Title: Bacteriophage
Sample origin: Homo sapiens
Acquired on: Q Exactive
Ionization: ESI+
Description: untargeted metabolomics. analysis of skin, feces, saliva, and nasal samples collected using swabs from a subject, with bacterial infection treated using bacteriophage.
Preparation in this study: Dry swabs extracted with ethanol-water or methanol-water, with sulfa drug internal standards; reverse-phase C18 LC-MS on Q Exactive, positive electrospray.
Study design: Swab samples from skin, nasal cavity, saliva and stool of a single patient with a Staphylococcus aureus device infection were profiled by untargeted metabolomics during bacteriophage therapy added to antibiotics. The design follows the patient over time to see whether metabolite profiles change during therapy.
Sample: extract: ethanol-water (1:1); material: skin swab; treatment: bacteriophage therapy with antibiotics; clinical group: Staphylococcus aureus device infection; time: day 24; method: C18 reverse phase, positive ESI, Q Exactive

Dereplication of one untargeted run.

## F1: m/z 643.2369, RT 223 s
>30%: 191.0703 [C11H11O3+], 181.0497 [C9H9O4+], 167.0704 [C9H11O3+]. 10-30%: 417.1550 [C22H25O8+], 233.0805 [C13H13O4+], 173.0599 [C11H9O2+], 131.0494 [C9H7O+], 79.0546 [C6H7+]. <10%: 165.0547 [C9H9O3+], 81.0339 [C5H5O+].
Likely formula C33H38O13 ([M+H]+, ion C33H39O13+). Likely class: Furanoid lignans.

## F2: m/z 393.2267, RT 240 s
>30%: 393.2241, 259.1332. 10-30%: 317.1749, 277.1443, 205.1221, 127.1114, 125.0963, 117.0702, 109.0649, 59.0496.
Unassigned.

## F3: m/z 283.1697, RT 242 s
>30%: 107.0493 [C7H7O+ (loss of C12H16O)]. 10-30%: 189.1277 [C13H17O+ (loss of C6H6O)], 133.0646 [C9H9O+ (loss of C10H14O)]. <10%: 197.1174, 147.0808 [C10H11O+ (loss of C9H12O)], 127.1118 [C8H15O+ (loss of C11H8O)], 99.0805 [C6H11O+ (loss of C13H12O)], 99.0439 [C5H7O2+ (loss of C14H16)], 95.0858 [C7H11+ (loss of C12H12O2)], 71.0495 [C4H7O+].
Composition C19H23O2+; not identified further.
Ranked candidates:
- Centrolobol, Oc1ccc(CCCCC(O)CCc2ccc(O)cc2)cc1 as [M+H-H2O]+, p=8%
- Oc1ccc(CCC=CCCCc2ccc(O)cc2)cc1 as [M+H]+ (in silico), p=3%
- not listed, p=89%

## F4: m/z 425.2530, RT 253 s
>30%: 425.2532 [precursor], 227.1282 [C12H19O4+ (loss of C11H18O3)], 163.1120 [C11H15O+], 135.1170 [C10H15+], 107.0855 [C8H11+], 95.0855 [C7H11+], 83.0858 [C6H11+]. 10-30%: 93.0700 [C7H9+], 81.0702 [C6H9+], 79.0545 [C6H7+].
Likely formula C23H36O7 ([M+H]+, ion C23H37O7+).

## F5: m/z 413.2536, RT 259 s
>30%: 413.2533 [precursor], 227.1283 [C12H19O4+ (loss of C10H18O3)], 189.1123 [C9H17O4+], 187.1330 [C10H19O3+], 133.1010 [C10H13+], 125.0963 [C8H13O+], 123.1169 [C9H15+], 97.1013 [C7H13+], 83.0858 [C6H11+], 81.0702 [C6H9+].
Ion formula probably C22H37O7+.

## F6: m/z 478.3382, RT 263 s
>30%: 316.2850 [C18H38NO3+ (loss of C6H10O5)], 60.0449 [C2H6NO+]. 10-30%: 478.3413 [precursor], 298.2743 [C18H36NO2+ (loss of C6H12O6)], 280.2640 [C18H34NO+ (loss of C6H14O7)], 85.0285 [C4H5O2+]. <10%: 460.3257 [C24H46NO7+ (loss of H2O)], 224.1139 [C8H18NO6+], 102.0553 [C4H8NO2+], 81.0702 [C6H9+].
Composition C24H48NO8+; not identified further. Likely class: Sphingolipids.

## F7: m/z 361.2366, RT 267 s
>30%: 361.2360 [precursor]. <10%: 343.2276 [C22H31O3+ (loss of H2O)], 127.1119 [C8H15O+], 125.0963 [C8H13O+], 109.0650 [C7H9O+], 107.0856 [C8H11+], 95.0856 [C7H11+], 93.0699 [C7H9+], 81.0702 [C6H9+], 69.0702 [C5H9+].
Ion formula probably C22H33O4+.

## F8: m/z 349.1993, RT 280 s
>30%: 349.1985 [precursor]. 10-30%: 331.1890 [C18H28NaO4+ (loss of H2O)], 180.9896, 162.9792, 152.9950. <10%: 159.0809 [C11H11O+ (loss of C7H19NaO4)], 135.0811 [C9H11O+], 123.0416 [C5H8NaO2+], 95.0857 [C7H11+], 69.0703 [C5H9+].
Likely formula C18H30O5 ([M+Na]+, ion C18H30NaO5+).

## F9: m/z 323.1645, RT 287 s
>30%: 323.1641 [precursor], 177.0912 [C11H13O2+ (loss of C10H10O)], 176.0833 [C11H12O2+•], 151.0755 [C9H11O2+ (loss of C12H12O)], 133.0649 [C9H9O+ (loss of C12H14O2)], 107.0492 [C7H7O+]. 10-30%: 189.0910 [C12H13O2+ (loss of C9H10O)], 185.0962 [C13H13O+ (loss of C8H10O2)], 161.0598 [C10H9O2+ (loss of C11H14O)], 147.0805 [C10H11O+ (loss of C11H12O2)].
Level 4: C21H23O3+.

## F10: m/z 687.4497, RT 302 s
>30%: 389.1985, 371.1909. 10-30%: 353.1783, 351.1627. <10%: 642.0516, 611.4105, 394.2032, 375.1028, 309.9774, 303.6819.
Unknown.

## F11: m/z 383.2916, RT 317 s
>30%: 147.0765 [C5H11N2O3+], 130.0500 [C5H8NO3+], 129.0659 [C5H9N2O2+]. 10-30%: 121.1011 [C9H13+], 101.0710 [C4H9N2O+], 84.0446 [C4H6NO+], 83.0605 [C4H7N2+]. <10%: 383.2862, 135.1167 [C10H15+], 81.0701 [C6H9+].
Composition C21H39N2O4+; not identified further.

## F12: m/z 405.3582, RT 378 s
>30%: 195.1227 [C8H19O5+], 133.0861, 89.0599, 85.1014 [C6H13+], 71.0859 [C5H11+], 57.0704 [C4H9+]. <10%: 177.1125, 107.0704 [C4H11O3+], 99.1166 [C7H15+], 95.0854.
Level 3: related to the [M+H]+ ion of 3,6,9,12-Tetraoxatetracosan-1-ol, CCCCCCCCCCCCOCCOCCOCCOCCO, with +C3H6 (+42.0470 Da). Ion C23H49O5+, neutral C23H48O5. Reads as C3H6 more (longer chain). The scaffold is a hypothesis.

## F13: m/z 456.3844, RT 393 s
>30%: 456.3854 [precursor], 428.3528 [C28H46NO2+ (loss of C2H4)], 220.1700 [C14H22NO+], 191.1794 [C14H23+]. 10-30%: 438.3774, 410.3431 [C28H44NO+ (loss of C2H6O)], 248.2009 [C16H26NO+], 206.1544 [C13H20NO+], 203.1797 [C15H23+], 95.0857 [C7H11+].
Composition C30H50NO2+; not identified further. Likely class: Prenol lipids.
Ranked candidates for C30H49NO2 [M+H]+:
- CC1(C)CCC2(C(N)=O)CCC3(C)C(=CCC4C5(C)CCC(O)C(C)(C)C5CCC43C)C2C1, p=6%
- C=C(C)C1CCC2(C(N)=O)CCC3(C)C(CCC4C5(C)CCC(O)C(C)(C)C5CCC43C)C12, p=5%
- C=C(C)C1CCC2(C=NO)CCC3(C)C(CCC4C5(C)CCC(O)C(C)(C)C5CCC43C)C12, p=3%
- not listed, p=86%

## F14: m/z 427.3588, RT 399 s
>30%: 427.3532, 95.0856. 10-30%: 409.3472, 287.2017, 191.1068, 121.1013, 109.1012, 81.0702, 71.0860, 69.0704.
Not annotated.

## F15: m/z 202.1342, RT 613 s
>30%: 202.1343 [precursor]. <10%: 185.1078 [C12H13N2+ (loss of NH3)], 162.1156 [C10H14N2+•], 162.0903, 161.1077 [C10H13N2+ (loss of C2H3N)], 161.0954 [C9H11N3+•], 161.0822, 91.9055.
Composition C12H16N3+; not identified further.
